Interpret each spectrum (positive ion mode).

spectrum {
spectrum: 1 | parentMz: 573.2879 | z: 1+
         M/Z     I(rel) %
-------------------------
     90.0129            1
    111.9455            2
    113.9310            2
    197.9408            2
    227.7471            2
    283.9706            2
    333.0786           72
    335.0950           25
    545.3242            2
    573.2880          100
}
C26H46NaO12+; most likely C26H46O12 as [M+Na]+. No structure assigned. Retention time: 2.7 min.
Peak formulas, by exact mass: 333.0786: C11H18NaO10+; 335.0950: C11H20NaO10+; 573.2880: precursor

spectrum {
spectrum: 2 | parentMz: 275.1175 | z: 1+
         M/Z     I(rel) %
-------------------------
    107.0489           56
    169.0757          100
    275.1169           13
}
Ion formula C18H15N2O+; adduct and structure open. Retention time: 2.8 min.
Peak formulas, by exact mass: 107.0489: C7H7O+ (loss of C11H8N2); 169.0757: C11H9N2+ (loss of C7H6O); 275.1169: precursor

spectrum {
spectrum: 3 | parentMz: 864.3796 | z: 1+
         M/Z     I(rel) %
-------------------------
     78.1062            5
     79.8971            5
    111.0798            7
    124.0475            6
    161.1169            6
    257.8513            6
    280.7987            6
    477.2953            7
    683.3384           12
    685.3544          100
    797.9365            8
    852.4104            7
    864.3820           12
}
No confident match or formula. Retention time: 2.7 min.

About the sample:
Sample origin: Cucumis melo
Mass spectrometer: Q Exactive
Study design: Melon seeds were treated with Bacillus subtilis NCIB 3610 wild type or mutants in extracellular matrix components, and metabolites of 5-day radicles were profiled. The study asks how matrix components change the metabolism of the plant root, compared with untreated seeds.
Time: 5 days after seed treatment
Material: radicle section (root)
Extract: methanol
Treatment: Bacillus subtilis pks mutant
Root section: inicio
Project: Roots metabolome analysis bacteria
MassIVE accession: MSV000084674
